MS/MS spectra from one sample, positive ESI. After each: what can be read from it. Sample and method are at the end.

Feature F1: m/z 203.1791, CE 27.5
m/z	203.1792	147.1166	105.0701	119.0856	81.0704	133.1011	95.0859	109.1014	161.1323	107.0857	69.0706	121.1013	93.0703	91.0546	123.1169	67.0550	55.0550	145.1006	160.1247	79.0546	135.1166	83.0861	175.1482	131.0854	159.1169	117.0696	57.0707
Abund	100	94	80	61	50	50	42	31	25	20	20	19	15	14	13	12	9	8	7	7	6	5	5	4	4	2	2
ion	C15H23+ precursor	C11H15+	C8H9+	C9H11+	C6H9+	C10H13+	C7H11+	C8H13+	C12H17+	C8H11+	C5H9+	C9H13+	C7H9+	C7H7+	C9H15+	C5H7+	C4H7+	C11H13+	-	C6H7+	C10H15+	C6H11+	C13H19+	C10H11+	C12H15+	-	-
Assignment: Ion formula C15H23+; adduct and structure open.

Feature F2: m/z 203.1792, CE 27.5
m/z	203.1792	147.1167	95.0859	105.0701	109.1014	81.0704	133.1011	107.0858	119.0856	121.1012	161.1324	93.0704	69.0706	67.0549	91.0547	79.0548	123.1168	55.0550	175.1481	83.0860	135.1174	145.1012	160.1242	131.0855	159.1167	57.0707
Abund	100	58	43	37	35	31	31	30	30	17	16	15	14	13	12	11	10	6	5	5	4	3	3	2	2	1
ion	C15H23+ precursor	C11H15+	C7H11+	C8H9+	C8H13+	C6H9+	C10H13+	C8H11+	C9H11+	C9H13+	C12H17+	C7H9+	C5H9+	C5H7+	C7H7+	C6H7+	C9H15+	C4H7+	C13H19+	C6H11+	C10H15+	C11H13+	-	-	-	-
Assignment: Ion formula C15H23+; adduct and structure open.

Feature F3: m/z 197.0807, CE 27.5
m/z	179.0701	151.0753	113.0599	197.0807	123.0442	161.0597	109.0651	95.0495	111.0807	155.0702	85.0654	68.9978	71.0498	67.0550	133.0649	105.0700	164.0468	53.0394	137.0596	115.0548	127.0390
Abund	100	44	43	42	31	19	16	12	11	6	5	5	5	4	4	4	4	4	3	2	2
ion	C10H11O3+	C9H11O2+	C6H9O2+	C10H13O4+ precursor	C7H7O2+	C10H9O2+	C7H9O+	C6H7O+	C7H11O+	C8H11O3+	C5H9O+	C3HO2+	C4H7O+	C5H7+	C9H9O+	C8H9+	-	-	-	-	-
Assignment: C10H13O4+; most likely C10H12O4 as [M+H]+. No structure assigned.

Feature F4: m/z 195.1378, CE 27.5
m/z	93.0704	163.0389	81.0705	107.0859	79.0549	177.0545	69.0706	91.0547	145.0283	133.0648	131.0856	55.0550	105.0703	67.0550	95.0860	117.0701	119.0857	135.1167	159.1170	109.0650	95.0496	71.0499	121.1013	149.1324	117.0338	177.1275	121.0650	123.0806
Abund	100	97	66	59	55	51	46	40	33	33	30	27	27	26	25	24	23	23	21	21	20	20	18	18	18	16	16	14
ion	C7H9+	-	C6H9+	C8H11+	C6H7+	-	C5H9+	C7H7+	-	C9H9O+	C10H11+	C4H7+	C8H9+	C5H7+	C7H11+	C9H9+	C9H11+	C10H15+	C12H15+	C7H9O+	C6H7O+	C4H7O+	C9H13+	C11H17+	-	C12H17O+	C8H9O+	C8H11O+
Assignment: Ion formula C12H19O2+; adduct and structure open.

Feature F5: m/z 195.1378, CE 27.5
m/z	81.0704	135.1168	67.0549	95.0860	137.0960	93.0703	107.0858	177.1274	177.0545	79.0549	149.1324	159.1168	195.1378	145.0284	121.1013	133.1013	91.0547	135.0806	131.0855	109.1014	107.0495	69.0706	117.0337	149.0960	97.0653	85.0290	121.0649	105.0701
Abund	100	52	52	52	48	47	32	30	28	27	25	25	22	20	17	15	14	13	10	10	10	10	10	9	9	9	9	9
ion	C6H9+	C10H15+	C5H7+	C7H11+	C9H13O+	C7H9+	C8H11+	C12H17O+	-	C6H7+	C11H17+	C12H15+	C12H19O2+ precursor	-	C9H13+	C10H13+	C7H7+	C9H11O+	C10H11+	C8H13+	C7H7O+	C5H9+	-	C10H13O+	C6H9O+	C4H5O2+	C8H9O+	C8H9+
Assignment: Ion formula C12H19O2+; adduct and structure open.

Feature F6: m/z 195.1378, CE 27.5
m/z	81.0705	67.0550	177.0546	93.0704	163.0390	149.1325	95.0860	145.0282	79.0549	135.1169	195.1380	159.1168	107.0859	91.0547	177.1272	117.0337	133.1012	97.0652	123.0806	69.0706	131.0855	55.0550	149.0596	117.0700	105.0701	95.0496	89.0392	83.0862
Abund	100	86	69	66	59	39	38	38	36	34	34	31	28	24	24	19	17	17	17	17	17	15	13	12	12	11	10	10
ion	C6H9+	C5H7+	-	C7H9+	-	C11H17+	C7H11+	-	C6H7+	C10H15+	C12H19O2+ precursor	C12H15+	C8H11+	C7H7+	C12H17O+	-	C10H13+	C6H9O+	C8H11O+	C5H9+	C10H11+	C4H7+	-	C9H9+	C8H9+	C6H7O+	C7H5+	C6H11+
Assignment: Ion formula C12H19O2+; adduct and structure open.

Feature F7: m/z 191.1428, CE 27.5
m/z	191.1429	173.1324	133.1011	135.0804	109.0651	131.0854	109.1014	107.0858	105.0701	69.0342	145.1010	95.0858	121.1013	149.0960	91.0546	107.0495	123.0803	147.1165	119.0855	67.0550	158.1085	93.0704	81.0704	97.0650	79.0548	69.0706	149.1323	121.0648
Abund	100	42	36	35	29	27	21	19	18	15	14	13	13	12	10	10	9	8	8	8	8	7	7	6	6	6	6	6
ion	C13H19O+ precursor	C13H17+	C10H13+	C9H11O+	C7H9O+	C10H11+	C8H13+	C8H11+	C8H9+	C4H5O+	C11H13+	C7H11+	C9H13+	C10H13O+	C7H7+	C7H7O+	C8H11O+	C11H15+	C9H11+	C5H7+	C12H14+•	C7H9+	C6H9+	C6H9O+	C6H7+	C5H9+	C11H17+	C8H9O+
Assignment: Ion formula C13H19O+; adduct and structure open.
Ranked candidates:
  4-(2,6,6-trimethylcyclohex-2-en-1-ylidene)but-3-en-2-one, CC(=O)C=C=C1C(C)=CCCC1(C)C as [M+H]+ 0.13
  hydroxy-beta-ionone, CC(=O)C=CC1=C(C)CC(O)CC1(C)C as [M+H-H2O]+ 0.06
  something else 0.81

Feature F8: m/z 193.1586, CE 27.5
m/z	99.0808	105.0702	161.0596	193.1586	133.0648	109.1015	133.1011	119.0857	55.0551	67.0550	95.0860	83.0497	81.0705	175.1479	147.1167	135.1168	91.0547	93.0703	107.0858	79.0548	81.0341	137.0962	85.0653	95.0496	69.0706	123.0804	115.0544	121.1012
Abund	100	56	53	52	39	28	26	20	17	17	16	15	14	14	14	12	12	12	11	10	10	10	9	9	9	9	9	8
ion	C6H11O+	C8H9+	-	C13H21O+ precursor	-	C8H13+	C10H13+	C9H11+	C4H7+	C5H7+	C7H11+	C5H7O+	C6H9+	C13H19+	C11H15+	C10H15+	C7H7+	C7H9+	C8H11+	C6H7+	C5H5O+	C9H13O+	C5H9O+	C6H7O+	C5H9+	C8H11O+	-	C9H13+
Assignment: Ion formula C13H21O+; adduct and structure open.
Ranked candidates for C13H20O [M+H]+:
  beta-ionone, CC(=O)C=CC1=C(C)CCCC1(C)C 0.21
  something else 0.79

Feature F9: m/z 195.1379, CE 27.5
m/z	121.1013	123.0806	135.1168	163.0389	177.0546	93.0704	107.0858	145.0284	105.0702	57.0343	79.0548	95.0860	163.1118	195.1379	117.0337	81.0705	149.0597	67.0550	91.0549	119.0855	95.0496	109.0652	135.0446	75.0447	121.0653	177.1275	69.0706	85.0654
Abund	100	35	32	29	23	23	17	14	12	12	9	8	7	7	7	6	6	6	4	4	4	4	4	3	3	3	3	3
ion	C9H13+	C8H11O+	C10H15+	-	-	C7H9+	C8H11+	-	C8H9+	C3H5O+	C6H7+	C7H11+	C11H15O+	C12H19O2+ precursor	-	C6H9+	-	C5H7+	C7H7+	C9H11+	C6H7O+	-	-	-	-	-	-	-
Assignment: Ion formula C12H19O2+; adduct and structure open.

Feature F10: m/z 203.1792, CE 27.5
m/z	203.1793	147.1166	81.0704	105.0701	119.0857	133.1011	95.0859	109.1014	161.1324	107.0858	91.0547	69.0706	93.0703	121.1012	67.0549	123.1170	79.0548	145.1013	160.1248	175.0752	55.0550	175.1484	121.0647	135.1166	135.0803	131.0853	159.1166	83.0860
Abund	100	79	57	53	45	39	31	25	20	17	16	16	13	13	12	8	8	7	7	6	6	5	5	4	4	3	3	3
ion	C15H23+ precursor	C11H15+	C6H9+	C8H9+	C9H11+	C10H13+	C7H11+	C8H13+	C12H17+	C8H11+	C7H7+	C5H9+	C7H9+	C9H13+	C5H7+	C9H15+	C6H7+	C11H13+	-	-	C4H7+	C13H19+	-	C10H15+	-	C10H11+	-	-
Assignment: Ion formula C15H23+; adduct and structure open.

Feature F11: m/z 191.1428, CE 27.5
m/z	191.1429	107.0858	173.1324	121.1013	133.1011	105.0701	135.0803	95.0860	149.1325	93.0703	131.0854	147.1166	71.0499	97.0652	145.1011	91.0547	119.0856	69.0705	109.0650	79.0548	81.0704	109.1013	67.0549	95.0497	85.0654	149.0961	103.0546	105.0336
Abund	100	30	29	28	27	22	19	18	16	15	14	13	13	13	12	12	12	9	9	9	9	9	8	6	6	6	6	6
ion	C13H19O+ precursor	C8H11+	C13H17+	C9H13+	C10H13+	C8H9+	C9H11O+	C7H11+	C11H17+	C7H9+	C10H11+	C11H15+	C4H7O+	C6H9O+	C11H13+	C7H7+	C9H11+	C5H9+	C7H9O+	C6H7+	C6H9+	C8H13+	C5H7+	C6H7O+	C5H9O+	C10H13O+	C8H7+	C7H5O+
Assignment: Ion formula C13H19O+; adduct and structure open.

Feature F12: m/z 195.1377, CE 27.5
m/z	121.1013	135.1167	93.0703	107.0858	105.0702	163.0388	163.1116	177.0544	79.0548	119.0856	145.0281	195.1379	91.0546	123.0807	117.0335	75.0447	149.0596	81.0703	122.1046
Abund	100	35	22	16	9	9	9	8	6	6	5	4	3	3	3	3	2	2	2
ion	C9H13+	C10H15+	C7H9+	C8H11+	C8H9+	-	C11H15O+	-	C6H7+	C9H11+	-	C12H19O2+ precursor	-	-	-	-	-	-	-
Assignment: Ion formula C12H19O2+; adduct and structure open.

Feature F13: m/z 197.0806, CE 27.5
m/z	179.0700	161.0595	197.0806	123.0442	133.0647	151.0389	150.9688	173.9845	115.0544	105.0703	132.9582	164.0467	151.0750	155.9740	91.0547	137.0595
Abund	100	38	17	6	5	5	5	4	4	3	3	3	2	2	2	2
ion	C10H11O3+	C10H9O2+	C10H13O4+ precursor	C7H7O2+	C9H9O+	C8H7O3+	-	-	-	-	-	-	-	-	-	-
Assignment: C10H13O4+; most likely C10H12O4 as [M+H]+. No structure assigned.

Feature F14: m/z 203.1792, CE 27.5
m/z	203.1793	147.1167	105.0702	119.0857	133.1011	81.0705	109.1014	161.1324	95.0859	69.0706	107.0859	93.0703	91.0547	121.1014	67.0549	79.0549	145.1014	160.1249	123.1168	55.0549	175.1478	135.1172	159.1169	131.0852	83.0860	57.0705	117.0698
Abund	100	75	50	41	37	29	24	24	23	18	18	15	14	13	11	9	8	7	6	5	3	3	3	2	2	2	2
ion	C15H23+ precursor	C11H15+	C8H9+	C9H11+	C10H13+	C6H9+	C8H13+	C12H17+	C7H11+	C5H9+	C8H11+	C7H9+	C7H7+	C9H13+	C5H7+	C6H7+	C11H13+	-	C9H15+	C4H7+	C13H19+	-	-	-	-	-	-
Assignment: Ion formula C15H23+; adduct and structure open.

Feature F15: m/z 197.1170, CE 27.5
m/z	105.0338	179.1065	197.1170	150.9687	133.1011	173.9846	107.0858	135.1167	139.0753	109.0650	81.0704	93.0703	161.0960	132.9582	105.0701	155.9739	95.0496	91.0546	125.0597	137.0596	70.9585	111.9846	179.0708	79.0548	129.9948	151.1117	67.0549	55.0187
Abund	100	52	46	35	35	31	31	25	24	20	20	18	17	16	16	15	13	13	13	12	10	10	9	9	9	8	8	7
ion	C7H5O+	C11H15O2+	C11H17O3+ precursor	-	C10H13+	-	C8H11+	C10H15+	C8H11O2+	C7H9O+	C6H9+	C7H9+	C11H13O+	-	C8H9+	-	C6H7O+	C7H7+	C7H9O2+	C8H9O2+	-	-	-	C6H7+	-	C10H15O+	C5H7+	C3H3O+
Assignment: C11H17O3+; most likely C11H16O3 as [M+H]+. No structure assigned.
Ranked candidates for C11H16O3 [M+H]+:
  Loliolide, CC1(C)CC(O)CC2(C)OC(=O)C=C12 0.24
  something else 0.76

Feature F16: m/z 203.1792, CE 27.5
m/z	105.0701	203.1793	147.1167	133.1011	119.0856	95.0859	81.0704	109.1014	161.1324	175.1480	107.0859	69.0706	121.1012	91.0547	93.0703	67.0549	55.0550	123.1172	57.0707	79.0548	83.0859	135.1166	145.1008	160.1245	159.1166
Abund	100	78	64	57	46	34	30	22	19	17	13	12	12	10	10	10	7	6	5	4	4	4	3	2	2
ion	C8H9+	C15H23+ precursor	C11H15+	C10H13+	C9H11+	C7H11+	C6H9+	C8H13+	C12H17+	C13H19+	C8H11+	C5H9+	C9H13+	C7H7+	C7H9+	C5H7+	C4H7+	C9H15+	C4H9+	C6H7+	-	-	-	-	-
Assignment: Ion formula C15H23+; adduct and structure open.

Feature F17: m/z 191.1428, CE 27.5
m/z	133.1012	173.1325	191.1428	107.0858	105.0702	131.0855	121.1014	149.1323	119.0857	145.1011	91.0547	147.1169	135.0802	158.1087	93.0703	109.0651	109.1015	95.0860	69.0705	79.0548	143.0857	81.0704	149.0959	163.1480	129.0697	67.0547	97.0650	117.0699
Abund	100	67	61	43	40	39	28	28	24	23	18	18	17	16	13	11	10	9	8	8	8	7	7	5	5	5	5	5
ion	C10H13+	C13H17+	C13H19O+ precursor	C8H11+	C8H9+	C10H11+	C9H13+	C11H17+	C9H11+	C11H13+	C7H7+	C11H15+	C9H11O+	C12H14+•	C7H9+	C7H9O+	C8H13+	C7H11+	C5H9+	C6H7+	C11H11+	C6H9+	C10H13O+	C12H19+	C10H9+	C5H7+	C6H9O+	C9H9+
Assignment: Ion formula C13H19O+; adduct and structure open.

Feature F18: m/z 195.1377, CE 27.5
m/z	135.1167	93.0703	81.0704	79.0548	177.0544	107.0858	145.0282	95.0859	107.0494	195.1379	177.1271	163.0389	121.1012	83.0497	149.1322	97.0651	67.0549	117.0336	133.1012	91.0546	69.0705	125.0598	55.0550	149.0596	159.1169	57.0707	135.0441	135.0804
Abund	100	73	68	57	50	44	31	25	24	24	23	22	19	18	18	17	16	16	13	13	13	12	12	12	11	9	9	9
ion	C10H15+	C7H9+	C6H9+	C6H7+	-	C8H11+	-	C7H11+	C7H7O+	C12H19O2+ precursor	C12H17O+	-	C9H13+	C5H7O+	C11H17+	C6H9O+	C5H7+	-	C10H13+	C7H7+	C5H9+	C7H9O2+	C4H7+	-	C12H15+	C4H9+	-	C9H11O+
Assignment: Ion formula C12H19O2+; adduct and structure open.

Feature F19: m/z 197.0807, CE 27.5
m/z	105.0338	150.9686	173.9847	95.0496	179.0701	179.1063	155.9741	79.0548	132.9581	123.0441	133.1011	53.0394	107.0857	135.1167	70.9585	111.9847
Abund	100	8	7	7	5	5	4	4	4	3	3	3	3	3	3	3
ion	C7H5O+	-	-	C6H7O+	C10H11O3+	-	-	-	-	-	-	-	-	-	-	-
Assignment: C10H13O4+; most likely C10H12O4 as [M+H]+. No structure assigned.
Ranked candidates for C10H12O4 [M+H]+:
  2,3-dihydroxypropyl benzoate, O=C(OCC(O)CO)c1ccccc1 0.22
  something else 0.78

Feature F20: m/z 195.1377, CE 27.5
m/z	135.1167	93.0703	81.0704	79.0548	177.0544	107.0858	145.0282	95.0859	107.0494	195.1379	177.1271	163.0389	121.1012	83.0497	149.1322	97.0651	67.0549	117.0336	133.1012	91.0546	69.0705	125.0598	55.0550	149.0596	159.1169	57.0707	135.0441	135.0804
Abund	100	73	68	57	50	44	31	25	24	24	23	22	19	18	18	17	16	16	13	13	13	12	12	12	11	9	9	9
ion	C10H15+	C7H9+	C6H9+	C6H7+	-	C8H11+	-	C7H11+	C7H7O+	C12H19O2+ precursor	C12H17O+	-	C9H13+	C5H7O+	C11H17+	C6H9O+	C5H7+	-	C10H13+	C7H7+	C5H9+	C7H9O2+	C4H7+	-	C12H15+	C4H9+	-	C9H11O+
Assignment: Ion formula C12H19O2+; adduct and structure open.

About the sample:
Organism listed for the study: Hypericum longistylum
Instrument: Q Exactive
Project: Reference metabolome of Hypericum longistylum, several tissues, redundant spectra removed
